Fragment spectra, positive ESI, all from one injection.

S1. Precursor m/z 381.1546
185.0965 (48.73) = C13H13O+ (loss of C6H12O7)
175.0733 (56.15)
159.0795 (74.02) = C11H11O+
149.0592 (74.17) = C9H9O2+
147.0794 (42.77) = C10H11O+
135.0810 (79.05) = C9H11O+
131.0856 (78.12) = C10H11+
129.0694 (74.61) = C10H9+
119.0851 (90.53) = C9H11+
109.0659 (57.47)
107.0481 (44.56) = C7H7O+
105.0701 (100.00) = C8H9+
91.0542 (41.48) = C7H7+
83.0488 (47.56) = C5H7O+
What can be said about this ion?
Ion C19H25O8+, likely [M+H]+ of C19H24O8; structure open. RT 185 s.

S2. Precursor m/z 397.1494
149.0956 (44.56) = C10H13O+
147.0792 (42.31)
145.1010 (45.61) = C11H13+
139.0381 (100.00) = C7H7O3+
131.0855 (38.48) = C10H11+
121.0653 (84.38) = C8H9O+
109.0658 (36.52)
107.0855 (35.08) = C8H11+
105.0705 (55.32) = C8H9+
97.0642 (35.96) = C6H9O+
95.0492 (76.51) = C6H7O+
83.0499 (93.65) = C5H7O+
55.0539 (39.04) = C4H7+
53.0384 (32.84) = C4H5+
Best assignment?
Ion C19H25O9+, likely [M+H]+ of C19H24O9; structure open. RT 187 s.

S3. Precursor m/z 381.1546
185.0956 (51.03) = C13H13O+ (loss of C6H12O7)
159.0792 (42.50)
157.1012 (48.17) = C12H13+
153.0545 (51.46) = C8H9O3+
149.0593 (47.39) = C9H9O2+
147.0787 (43.41)
145.0644 (76.76) = C10H9O+
137.0589 (47.02) = C8H9O2+
129.0695 (39.11) = C10H9+
121.0644 (45.51) = C8H9O+
107.0855 (40.14) = C8H11+
105.0702 (100.00) = C8H9+
83.0496 (48.46) = C5H7O+
67.0540 (39.77) = C5H7+
What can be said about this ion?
Ion C19H25O8+, likely [M+H]+ of C19H24O8; structure open. RT 187 s.
Possible structures for C19H24O8 [M+H]+ (probability): Pretoxin, C=C(C)C1C2OC(=O)C1C1(O)C3OC3C3(CC(C(C)O)C(=O)O3)C1(C)C2O, p=23% | none of these, p=77%

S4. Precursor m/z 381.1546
213.0915 (44.92) = C14H13O2+ (loss of C5H12O6)
193.0871 (57.08)
185.0961 (76.07) = C13H13O+ (loss of C6H12O7)
171.0806 (50.05) = C12H11O+
159.0803 (42.43) = C11H11O+
147.0802 (100.00) = C10H11O+
131.0856 (43.33) = C10H11+
121.0646 (46.34) = C8H9O+
109.0646 (43.55) = C7H9O+
107.0856 (48.34) = C8H11+
105.0698 (66.11) = C8H9+
97.0643 (43.31) = C6H9O+
91.0537 (49.15) = C7H7+
79.0543 (41.80) = C6H7+
Identity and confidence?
Ion C19H25O8+, likely [M+H]+ of C19H24O8; structure open. RT 190 s.
Possible structures for C19H24O8 [M+H]+ (probability): Pretoxin, C=C(C)C1C2OC(=O)C1C1(O)C3OC3C3(CC(C(C)O)C(=O)O3)C1(C)C2O, p=24% | none of these, p=76%

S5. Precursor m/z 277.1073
142.0777 (89.45) = C11H10+•
141.0700 (74.17) = C11H9+ (loss of C4H8O5)
129.0692 (54.10) = C10H9+ (loss of C5H8O5)
128.0619 (48.07) = C10H8+•
127.0539 (35.72) = C10H7+ (loss of C5H10O5)
117.0692 (35.94) = C9H9+ (loss of C6H8O5)
115.0538 (66.50) = C9H7+ (loss of C6H10O5)
107.0490 (34.94) = C7H7O+ (loss of C8H10O4)
105.0699 (97.27) = C8H9+ (loss of C7H8O5)
91.0539 (100.00) = C7H7+ (loss of C8H10O5)
79.0543 (87.11) = C6H7+ (loss of C9H10O5)
77.0383 (43.65) = C6H5+
69.0332 (38.96) = C4H5O+
67.0538 (45.95) = C5H7+
Which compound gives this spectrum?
Ion C15H17O5+, likely [M+H]+ of C15H16O5; structure open. RT 191 s.

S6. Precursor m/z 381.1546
185.0957 (82.18) = C13H13O+ (loss of C6H12O7)
163.0755 (45.09) = C10H11O2+
157.1020 (52.00) = C12H13+
149.0591 (63.33) = C9H9O2+
147.0801 (82.76) = C10H11O+
137.0591 (56.49) = C8H9O2+
135.0813 (55.91) = C9H11O+
131.0849 (49.88) = C10H11+
121.0649 (100.00) = C8H9O+
119.0857 (45.97) = C9H11+
109.0653 (64.94) = C7H9O+
105.0704 (68.12) = C8H9+
83.0493 (47.49) = C5H7O+
69.0330 (45.78) = C4H5O+
Best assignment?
Ion C19H25O8+, likely [M+H]+ of C19H24O8; structure open. RT 192 s.
Possible structures for C19H24O8 [M+H]+ (probability): Pretoxin, C=C(C)C1C2OC(=O)C1C1(O)C3OC3C3(CC(C(C)O)C(=O)O3)C1(C)C2O, p=24% | none of these, p=76%

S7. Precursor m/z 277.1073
157.1010 (28.27) = C12H13+ (loss of C3H4O5)
153.0700 (33.67) = C12H9+ (loss of C3H8O5)
142.0774 (67.33) = C11H10+•
141.0703 (43.24) = C11H9+ (loss of C4H8O5)
129.0694 (67.97) = C10H9+ (loss of C5H8O5)
128.0614 (51.37) = C10H8+•
121.0644 (37.50) = C8H9O+ (loss of C7H8O4)
117.0694 (34.16) = C9H9+ (loss of C6H8O5)
115.0545 (42.24) = C9H7+ (loss of C6H10O5)
105.0699 (100.00) = C8H9+ (loss of C7H8O5)
97.0652 (25.83) = C6H9O+ (loss of C9H8O4)
91.0535 (71.04) = C7H7+ (loss of C8H10O5)
79.0548 (60.79) = C6H7+ (loss of C9H10O5)
77.0382 (29.81) = C6H5+
What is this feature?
Ion C15H17O5+, likely [M+H]+ of C15H16O5; structure open. RT 192 s.

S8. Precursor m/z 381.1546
185.0957 (57.37) = C13H13O+ (loss of C6H12O7)
171.0793 (54.05) = C12H11O+
159.0798 (55.03) = C11H11O+
147.0808 (61.67) = C10H11O+
145.0645 (43.63) = C10H9O+
142.0763 (44.80)
137.0601 (50.93) = C8H9O2+
131.0850 (67.19) = C10H11+
123.0432 (45.26) = C7H7O2+
121.0649 (79.20) = C8H9O+
105.0700 (100.00) = C8H9+
97.0639 (52.25) = C6H9O+
91.0538 (98.49) = C7H7+
67.0544 (63.57) = C5H7+
Which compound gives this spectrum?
Ion C19H25O8+, likely [M+H]+ of C19H24O8; structure open. RT 193 s.
Possible structures for C19H24O8 [M+H]+ (probability): Pretoxin, C=C(C)C1C2OC(=O)C1C1(O)C3OC3C3(CC(C(C)O)C(=O)O3)C1(C)C2O, p=23% | none of these, p=77%

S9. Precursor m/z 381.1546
185.0955 (79.44) = C13H13O+ (loss of C6H12O7)
157.1012 (82.32) = C12H13+
147.0800 (100.00) = C10H11O+
135.0796 (52.93) = C9H11O+
131.0851 (59.77) = C10H11+
129.0700 (99.46) = C10H9+
121.1008 (58.06) = C9H13+
107.0853 (56.88) = C8H11+
107.0490 (52.98) = C7H7O+
105.0701 (57.08) = C8H9+
97.0651 (61.47) = C6H9O+
95.0489 (57.13) = C6H7O+
91.0535 (56.74) = C7H7+
79.0543 (56.69) = C6H7+
Which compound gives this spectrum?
Ion C19H25O8+, likely [M+H]+ of C19H24O8; structure open. RT 194 s.
Possible structures for C19H24O8 [M+H]+ (probability): Pretoxin, C=C(C)C1C2OC(=O)C1C1(O)C3OC3C3(CC(C(C)O)C(=O)O3)C1(C)C2O, p=24% | none of these, p=76%

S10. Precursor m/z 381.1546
185.0967 (96.83) = C13H13O+ (loss of C6H12O7)
149.0595 (67.68) = C9H9O2+
147.0802 (71.58) = C10H11O+
135.0797 (55.96) = C9H11O+
131.0852 (71.53) = C10H11+
125.0602 (65.92) = C7H9O2+
121.0652 (74.56) = C8H9O+
109.0647 (63.92) = C7H9O+
107.0859 (72.95) = C8H11+
105.0695 (100.00) = C8H9+
97.0648 (69.58) = C6H9O+
95.0492 (84.13) = C6H7O+
83.0496 (63.87) = C5H7O+
79.0543 (68.46) = C6H7+
Identity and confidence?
Ion C19H25O8+, likely [M+H]+ of C19H24O8; structure open. RT 195 s.
Possible structures for C19H24O8 [M+H]+ (probability): Pretoxin, C=C(C)C1C2OC(=O)C1C1(O)C3OC3C3(CC(C(C)O)C(=O)O3)C1(C)C2O, p=24% | none of these, p=76%

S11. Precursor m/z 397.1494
213.0881 (49.10)
173.0606 (39.62)
159.0802 (57.76) = C11H11O+
149.0969 (43.65)
149.0592 (42.19) = C9H9O2+
145.0662 (39.67)
135.0797 (37.72) = C9H11O+
131.0860 (76.61) = C10H11+
121.0290 (63.48) = C7H5O2+
114.0914 (40.21)
107.0863 (60.69) = C8H11+
95.0490 (93.46) = C6H7O+
83.0489 (100.00) = C5H7O+
67.0538 (50.10) = C5H7+
Identity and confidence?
Composition C19H25O9+; not identified further. RT 196 s.
Possible structures for C19H24O9 [M+H]+ (probability): CC(=O)OCC12C(C=C(C)C(=O)C1O)OC1C(O)C(OC(C)=O)C2(C)C12CO2, p=14% | none of these, p=86%

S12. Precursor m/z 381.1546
213.0917 (61.47) = C14H13O2+ (loss of C5H12O6)
193.0863 (74.41) = C11H13O3+ (loss of C8H12O5)
185.0956 (79.00) = C13H13O+ (loss of C6H12O7)
157.1011 (83.11) = C12H13+
147.0808 (91.21) = C10H11O+
142.0785 (57.67) = C11H10+•
131.0853 (65.23) = C10H11+
121.0647 (83.40) = C8H9O+
107.0854 (52.44) = C8H11+
105.0700 (62.21) = C8H9+
95.0493 (69.38) = C6H7O+
91.0539 (55.22) = C7H7+
83.0491 (69.24) = C5H7O+
79.0543 (100.00) = C6H7+
Which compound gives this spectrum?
Ion C19H25O8+, likely [M+H]+ of C19H24O8; structure open. RT 196 s.
Possible structures for C19H24O8 [M+H]+ (probability): Pretoxin, C=C(C)C1C2OC(=O)C1C1(O)C3OC3C3(CC(C(C)O)C(=O)O3)C1(C)C2O, p=24% | none of these, p=76%

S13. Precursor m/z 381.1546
185.0956 (76.66) = C13H13O+ (loss of C6H12O7)
157.1015 (77.29) = C12H13+
147.0807 (100.00) = C10H11O+
131.0853 (65.87) = C10H11+
125.0602 (61.77) = C7H9O2+
121.0646 (74.46) = C8H9O+
119.0852 (64.75) = C9H11+
107.0852 (59.72) = C8H11+
107.0491 (61.33) = C7H7O+
105.0698 (66.50) = C8H9+
97.0647 (72.17) = C6H9O+
95.0494 (69.63) = C6H7O+
91.0539 (79.74) = C7H7+
83.0495 (65.28) = C5H7O+
Which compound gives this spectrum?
Ion C19H25O8+, likely [M+H]+ of C19H24O8; structure open. RT 198 s.
Possible structures for C19H24O8 [M+H]+ (probability): Pretoxin, C=C(C)C1C2OC(=O)C1C1(O)C3OC3C3(CC(C(C)O)C(=O)O3)C1(C)C2O, p=24% | none of these, p=76%

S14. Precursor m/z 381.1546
213.0911 (67.68) = C14H13O2+ (loss of C5H12O6)
185.0957 (100.00) = C13H13O+ (loss of C6H12O7)
169.1006 (74.76) = C13H13+
157.1019 (70.51) = C12H13+
149.0598 (64.79) = C9H9O2+
147.0799 (85.16) = C10H11O+
135.0801 (95.70) = C9H11O+
131.0851 (59.96) = C10H11+
121.0646 (78.37) = C8H9O+
109.0647 (60.79) = C7H9O+
105.0699 (63.67) = C8H9+
95.0489 (81.84) = C6H7O+
91.0540 (93.12) = C7H7+
79.0543 (67.48) = C6H7+
Identity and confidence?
Ion C19H25O8+, likely [M+H]+ of C19H24O8; structure open. RT 199 s.
Possible structures for C19H24O8 [M+H]+ (probability): Pretoxin, C=C(C)C1C2OC(=O)C1C1(O)C3OC3C3(CC(C(C)O)C(=O)O3)C1(C)C2O, p=24% | none of these, p=76%

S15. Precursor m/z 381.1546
185.0953 (91.60) = C13H13O+ (loss of C6H12O7)
159.0798 (86.52) = C11H11O+
157.1013 (52.93) = C12H13+
147.0801 (100.00) = C10H11O+
137.0593 (60.64) = C8H9O2+
135.0803 (76.12) = C9H11O+
131.0852 (61.96) = C10H11+
121.0649 (78.03) = C8H9O+
109.0646 (63.38) = C7H9O+
105.0698 (71.88) = C8H9+
97.0646 (56.79) = C6H9O+
95.0489 (92.33) = C6H7O+
93.0693 (67.53) = C7H9+
91.0541 (69.34) = C7H7+
Which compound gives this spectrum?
Ion C19H25O8+, likely [M+H]+ of C19H24O8; structure open. RT 200 s.
Possible structures for C19H24O8 [M+H]+ (probability): Pretoxin, C=C(C)C1C2OC(=O)C1C1(O)C3OC3C3(CC(C(C)O)C(=O)O3)C1(C)C2O, p=24% | none of these, p=76%

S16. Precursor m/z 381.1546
185.0961 (59.13) = C13H13O+ (loss of C6H12O7)
163.0749 (55.81) = C10H11O2+
159.0801 (42.63) = C11H11O+
157.1010 (48.27) = C12H13+
147.0804 (100.00) = C10H11O+
143.0856 (40.75) = C11H11+
135.0802 (49.00) = C9H11O+
131.0849 (57.62) = C10H11+
121.0642 (64.60) = C8H9O+
105.0698 (61.52) = C8H9+
97.0641 (66.31) = C6H9O+
95.0491 (68.60) = C6H7O+
91.0535 (63.43) = C7H7+
79.0543 (66.65) = C6H7+
What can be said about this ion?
Ion C19H25O8+, likely [M+H]+ of C19H24O8; structure open. RT 202 s.
Possible structures for C19H24O8 [M+H]+ (probability): Pretoxin, C=C(C)C1C2OC(=O)C1C1(O)C3OC3C3(CC(C(C)O)C(=O)O3)C1(C)C2O, p=24% | none of these, p=76%

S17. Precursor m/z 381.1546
185.0965 (91.50) = C13H13O+ (loss of C6H12O7)
157.1011 (52.69) = C12H13+
149.0594 (69.58) = C9H9O2+
147.0804 (81.30) = C10H11O+
137.0593 (53.56) = C8H9O2+
135.0801 (73.44) = C9H11O+
131.0851 (61.72) = C10H11+
121.0646 (100.00) = C8H9O+
117.0696 (63.82) = C9H9+
109.0652 (67.48) = C7H9O+
105.0700 (55.37) = C8H9+
95.0492 (77.59) = C6H7O+
91.0536 (54.69) = C7H7+
79.0543 (76.12) = C6H7+
Which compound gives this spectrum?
Ion C19H25O8+, likely [M+H]+ of C19H24O8; structure open. RT 203 s.
Possible structures for C19H24O8 [M+H]+ (probability): Pretoxin, C=C(C)C1C2OC(=O)C1C1(O)C3OC3C3(CC(C(C)O)C(=O)O3)C1(C)C2O, p=24% | none of these, p=76%

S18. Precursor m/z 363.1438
225.1282 (57.13)
181.0997 (43.19)
167.0871 (51.90)
159.0797 (38.79) = C11H11O+
155.0840 (71.09)
153.0698 (41.80) = C12H9+
147.0794 (100.00) = C10H11O+
143.0856 (47.75) = C11H11+
141.0713 (56.79)
131.0847 (56.88) = C10H11+
121.0653 (45.43) = C8H9O+
117.0692 (44.17) = C9H9+
105.0697 (40.26) = C8H9+
105.0346 (38.01)
Which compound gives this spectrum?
Ion C19H23O7+, likely [M+H]+ of C19H22O7; structure open. RT 204 s.
Possible structures for C19H22O7 [M+H]+ (probability): Diosbulbin C, CC12CC(c3ccoc3)OC13CC(OC3=O)C1C(C(=O)O)CC(O)CC12, p=19% | Nagilactone C, CC(C)c1oc(=O)cc2c1C(O)C1OC(=O)C3(C)C(O)C4OC4C2(C)C13, p=7% | Diosbulbin L, CC12CC(c3ccoc3)OC(=O)C1CC(=O)C1C(C(=O)O)CC(O)CC12, p=5% | none of these, p=69%

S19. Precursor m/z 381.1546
213.0916 (58.30) = C14H13O2+ (loss of C5H12O6)
185.0962 (75.78) = C13H13O+ (loss of C6H12O7)
159.0806 (50.34) = C11H11O+
147.0804 (100.00) = C10H11O+
137.0593 (51.17) = C8H9O2+
135.0797 (56.05) = C9H11O+
129.0693 (55.13) = C10H9+
121.0646 (76.95) = C8H9O+
119.0851 (68.26) = C9H11+
105.0701 (53.81) = C8H9+
97.0644 (52.83) = C6H9O+
95.0494 (51.12) = C6H7O+
91.0539 (68.12) = C7H7+
79.0542 (66.55) = C6H7+
Which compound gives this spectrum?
Ion C19H25O8+, likely [M+H]+ of C19H24O8; structure open. RT 204 s.
Possible structures for C19H24O8 [M+H]+ (probability): Pretoxin, C=C(C)C1C2OC(=O)C1C1(O)C3OC3C3(CC(C(C)O)C(=O)O3)C1(C)C2O, p=24% | none of these, p=76%

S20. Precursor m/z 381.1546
213.0914 (67.24) = C14H13O2+ (loss of C5H12O6)
185.0964 (72.22) = C13H13O+ (loss of C6H12O7)
147.0804 (96.14) = C10H11O+
142.0774 (51.12) = C11H10+•
137.0597 (66.94) = C8H9O2+
135.0810 (61.18) = C9H11O+
121.0648 (66.65) = C8H9O+
109.0651 (75.68) = C7H9O+
107.0857 (64.70) = C8H11+
105.0699 (80.42) = C8H9+
97.0647 (57.47) = C6H9O+
95.0493 (100.00) = C6H7O+
93.0698 (51.32) = C7H9+
91.0541 (70.90) = C7H7+
Annotation?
Ion C19H25O8+, likely [M+H]+ of C19H24O8; structure open. RT 205 s.
Possible structures for C19H24O8 [M+H]+ (probability): Pretoxin, C=C(C)C1C2OC(=O)C1C1(O)C3OC3C3(CC(C(C)O)C(=O)O3)C1(C)C2O, p=24% | none of these, p=76%

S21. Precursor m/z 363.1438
193.1012 (40.55) = C15H13+ (loss of C4H10O7)
185.0966 (43.26) = C13H13O+ (loss of C6H10O6)
183.0812 (48.39)
173.0960 (42.68) = C12H13O+ (loss of C7H10O6)
169.1001 (39.62) = C13H13+ (loss of C6H10O7)
155.0871 (41.16)
135.0426 (43.21)
133.1009 (48.78) = C10H13+
131.0856 (42.55) = C10H11+
117.0692 (41.72) = C9H9+
93.0719 (40.16)
91.0539 (100.00) = C7H7+
69.0698 (45.63) = C5H9+
55.0174 (44.48) = C3H3O+
Identity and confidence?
Ion C19H23O7+, likely [M+H]+ of C19H22O7; structure open. RT 206 s.

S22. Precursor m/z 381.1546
185.0958 (67.33) = C13H13O+ (loss of C6H12O7)
159.0798 (74.85) = C11H11O+
157.1013 (62.30) = C12H13+
147.0803 (100.00) = C10H11O+
143.0856 (67.68) = C11H11+
131.0853 (94.87) = C10H11+
125.0596 (73.68) = C7H9O2+
121.0645 (97.02) = C8H9O+
109.0651 (84.77) = C7H9O+
105.0697 (74.66) = C8H9+
97.0643 (64.79) = C6H9O+
95.0488 (98.78) = C6H7O+
91.0541 (69.53) = C7H7+
79.0543 (61.52) = C6H7+
Annotation?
Ion C19H25O8+, likely [M+H]+ of C19H24O8; structure open. RT 207 s.
Possible structures for C19H24O8 [M+H]+ (probability): Pretoxin, C=C(C)C1C2OC(=O)C1C1(O)C3OC3C3(CC(C(C)O)C(=O)O3)C1(C)C2O, p=25% | none of these, p=75%

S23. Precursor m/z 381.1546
185.0950 (89.75) = C13H13O+ (loss of C6H12O7)
163.0754 (61.28) = C10H11O2+
157.1014 (75.83) = C12H13+
147.0800 (100.00) = C10H11O+
137.0594 (74.32) = C8H9O2+
131.0849 (63.82) = C10H11+
121.0652 (71.29) = C8H9O+
119.0851 (73.14) = C9H11+
117.0695 (60.45) = C9H9+
109.0647 (82.86) = C7H9O+
105.0697 (87.16) = C8H9+
95.0489 (86.08) = C6H7O+
79.0542 (69.53) = C6H7+
67.0539 (63.43) = C5H7+
What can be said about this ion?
Ion C19H25O8+, likely [M+H]+ of C19H24O8; structure open. RT 208 s.
Possible structures for C19H24O8 [M+H]+ (probability): Pretoxin, C=C(C)C1C2OC(=O)C1C1(O)C3OC3C3(CC(C(C)O)C(=O)O3)C1(C)C2O, p=24% | none of these, p=76%

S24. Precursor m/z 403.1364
403.1341 (100.00) = C19H24NaO8+ precursor
301.2024 (4.22)
235.0903 (16.35)
235.0145 (12.21)
137.0227 (31.49) = C7H5O3+
135.0776 (16.36) = C7H12NaO+
Identity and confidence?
Composition C19H24NaO8+; not identified further. RT 209 s.

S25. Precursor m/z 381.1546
185.0955 (60.21) = C13H13O+ (loss of C6H12O7)
147.0806 (100.00) = C10H11O+
135.0801 (58.40) = C9H11O+
131.0852 (86.87) = C10H11+
121.0643 (94.29) = C8H9O+
117.0698 (53.76) = C9H9+
109.0648 (56.40) = C7H9O+
107.0852 (67.97) = C8H11+
105.0698 (97.12) = C8H9+
97.0650 (55.37) = C6H9O+
95.0488 (84.77) = C6H7O+
91.0536 (81.84) = C7H7+
83.0493 (62.94) = C5H7O+
79.0542 (63.23) = C6H7+
Which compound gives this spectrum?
Ion C19H25O8+, likely [M+H]+ of C19H24O8; structure open. RT 209 s.
Possible structures for C19H24O8 [M+H]+ (probability): Pretoxin, C=C(C)C1C2OC(=O)C1C1(O)C3OC3C3(CC(C(C)O)C(=O)O3)C1(C)C2O, p=24% | none of these, p=76%

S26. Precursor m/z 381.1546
185.0958 (79.83) = C13H13O+ (loss of C6H12O7)
163.0761 (57.96) = C10H11O2+
157.1010 (86.77) = C12H13+
147.0803 (100.00) = C10H11O+
137.0596 (62.79) = C8H9O2+
135.0799 (79.05) = C9H11O+
131.0853 (72.31) = C10H11+
121.0644 (96.09) = C8H9O+
107.0855 (66.94) = C8H11+
105.0697 (88.09) = C8H9+
95.0490 (91.46) = C6H7O+
91.0542 (69.82) = C7H7+
83.0491 (58.69) = C5H7O+
79.0542 (71.53) = C6H7+
What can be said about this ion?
Ion C19H25O8+, likely [M+H]+ of C19H24O8; structure open. RT 211 s.
Possible structures for C19H24O8 [M+H]+ (probability): Pretoxin, C=C(C)C1C2OC(=O)C1C1(O)C3OC3C3(CC(C(C)O)C(=O)O3)C1(C)C2O, p=24% | none of these, p=76%

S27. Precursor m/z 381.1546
213.0912 (45.97) = C14H13O2+ (loss of C5H12O6)
185.0961 (52.49) = C13H13O+ (loss of C6H12O7)
163.0760 (47.68) = C10H11O2+
157.1007 (52.00) = C12H13+
147.0798 (100.00) = C10H11O+
135.0800 (53.22) = C9H11O+
131.0856 (53.66) = C10H11+
121.0648 (60.01) = C8H9O+
119.0847 (51.71) = C9H11+
109.0643 (50.54) = C7H9O+
105.0699 (61.08) = C8H9+
95.0489 (82.37) = C6H7O+
91.0541 (58.45) = C7H7+
79.0543 (63.72) = C6H7+
Identity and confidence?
Ion C19H25O8+, likely [M+H]+ of C19H24O8; structure open. RT 212 s.
Possible structures for C19H24O8 [M+H]+ (probability): Pretoxin, C=C(C)C1C2OC(=O)C1C1(O)C3OC3C3(CC(C(C)O)C(=O)O3)C1(C)C2O, p=24% | none of these, p=76%

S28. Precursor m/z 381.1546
213.0911 (59.47) = C14H13O2+ (loss of C5H12O6)
185.0960 (100.00) = C13H13O+ (loss of C6H12O7)
147.0808 (94.34) = C10H11O+
135.0808 (66.02) = C9H11O+
131.0853 (64.21) = C10H11+
125.0599 (60.64) = C7H9O2+
121.0645 (77.54) = C8H9O+
109.0649 (61.23) = C7H9O+
105.0699 (98.05) = C8H9+
97.0650 (77.69) = C6H9O+
95.0489 (95.61) = C6H7O+
83.0496 (67.24) = C5H7O+
79.0544 (77.05) = C6H7+
69.0334 (66.16) = C4H5O+
Annotation?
Ion C19H25O8+, likely [M+H]+ of C19H24O8; structure open. RT 213 s.
Possible structures for C19H24O8 [M+H]+ (probability): Pretoxin, C=C(C)C1C2OC(=O)C1C1(O)C3OC3C3(CC(C(C)O)C(=O)O3)C1(C)C2O, p=24% | none of these, p=76%

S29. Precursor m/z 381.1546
185.0956 (77.54) = C13H13O+ (loss of C6H12O7)
159.0794 (44.07) = C11H11O+
157.1011 (52.59) = C12H13+
147.0806 (100.00) = C10H11O+
137.0594 (50.98) = C8H9O2+
135.0798 (59.62) = C9H11O+
129.0695 (57.81) = C10H9+
121.0645 (67.92) = C8H9O+
109.0652 (60.94) = C7H9O+
105.0699 (45.14) = C8H9+
97.0648 (65.43) = C6H9O+
95.0491 (76.32) = C6H7O+
93.0695 (47.73) = C7H9+
79.0543 (62.60) = C6H7+
Best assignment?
Ion C19H25O8+, likely [M+H]+ of C19H24O8; structure open. RT 214 s.
Possible structures for C19H24O8 [M+H]+ (probability): Pretoxin, C=C(C)C1C2OC(=O)C1C1(O)C3OC3C3(CC(C(C)O)C(=O)O3)C1(C)C2O, p=24% | none of these, p=76%

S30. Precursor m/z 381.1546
185.0958 (88.87) = C13H13O+ (loss of C6H12O7)
157.1009 (77.54) = C12H13+
147.0801 (79.54) = C10H11O+
135.0804 (79.79) = C9H11O+
131.0857 (87.50) = C10H11+
121.0645 (90.04) = C8H9O+
109.0648 (74.22) = C7H9O+
107.0485 (69.87) = C7H7O+
105.0697 (93.16) = C8H9+
97.0647 (78.52) = C6H9O+
95.0491 (100.00) = C6H7O+
91.0541 (96.29) = C7H7+
83.0492 (78.42) = C5H7O+
79.0544 (78.17) = C6H7+
What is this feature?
Ion C19H25O8+, likely [M+H]+ of C19H24O8; structure open. RT 216 s.
Possible structures for C19H24O8 [M+H]+ (probability): Pretoxin, C=C(C)C1C2OC(=O)C1C1(O)C3OC3C3(CC(C(C)O)C(=O)O3)C1(C)C2O, p=24% | none of these, p=76%

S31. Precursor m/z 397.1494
149.0965 (30.08) = C10H13O+
147.0806 (43.63) = C10H11O+
145.1000 (28.59)
139.0387 (100.00) = C7H7O3+
131.0851 (42.55) = C10H11+
121.1008 (29.57)
121.0648 (31.91) = C8H9O+
121.0284 (56.05)
109.0646 (37.43) = C7H9O+
107.0852 (33.47) = C8H11+
105.0701 (51.95) = C8H9+
95.0492 (54.74) = C6H7O+
83.0492 (47.85) = C5H7O+
79.0543 (29.69) = C6H7+
Best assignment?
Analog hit: Pretoxin | C=C(C)C1C2OC(=O)C1C1(O)C3OC3C3(CC(C(C)O)C(=O)O3)C1(C)C2O | [M+H]+ | delta +15.9949 | +O. That gives C19H24O9 ([M+H]+). The scaffold is a hypothesis. RT 216 s.

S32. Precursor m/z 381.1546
185.0956 (88.09) = C13H13O+ (loss of C6H12O7)
163.0753 (60.64) = C10H11O2+
147.0805 (99.71) = C10H11O+
135.0802 (66.55) = C9H11O+
121.0646 (100.00) = C8H9O+
109.0651 (72.75) = C7H9O+
107.0853 (60.01) = C8H11+
105.0700 (78.86) = C8H9+
97.0646 (79.79) = C6H9O+
95.0492 (78.22) = C6H7O+
91.0543 (67.92) = C7H7+
83.0491 (74.56) = C5H7O+
79.0542 (70.51) = C6H7+
69.0334 (58.69) = C4H5O+
Annotation?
Ion C19H25O8+, likely [M+H]+ of C19H24O8; structure open. RT 217 s.
Possible structures for C19H24O8 [M+H]+ (probability): Pretoxin, C=C(C)C1C2OC(=O)C1C1(O)C3OC3C3(CC(C(C)O)C(=O)O3)C1(C)C2O, p=24% | none of these, p=76%

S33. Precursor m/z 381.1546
185.0958 (63.28) = C13H13O+ (loss of C6H12O7)
171.0809 (59.81) = C12H11O+
159.0802 (54.44) = C11H11O+
157.1012 (60.74) = C12H13+
147.0803 (97.36) = C10H11O+
135.0802 (81.40) = C9H11O+
121.0645 (81.49) = C8H9O+
109.0651 (78.32) = C7H9O+
107.0853 (60.30) = C8H11+
105.0701 (100.00) = C8H9+
97.0645 (56.10) = C6H9O+
95.0489 (84.18) = C6H7O+
91.0541 (68.99) = C7H7+
79.0545 (60.45) = C6H7+
What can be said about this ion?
Ion C19H25O8+, likely [M+H]+ of C19H24O8; structure open. RT 218 s.
Possible structures for C19H24O8 [M+H]+ (probability): Pretoxin, C=C(C)C1C2OC(=O)C1C1(O)C3OC3C3(CC(C(C)O)C(=O)O3)C1(C)C2O, p=24% | none of these, p=76%

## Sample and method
Sample origin: Austrobuxus carunculatus
Preparation in this study: Fruit extracted with ethyl acetate; Agilent 6540 Q-TOF LC-MS/MS, DDA, positive ionisation.
Extract: ethyl acetate
Method: Agilent 6540 Q-TOF, DDA, positive mode
Material: fruit
Dataset: Austrobuxus carunculatus submission
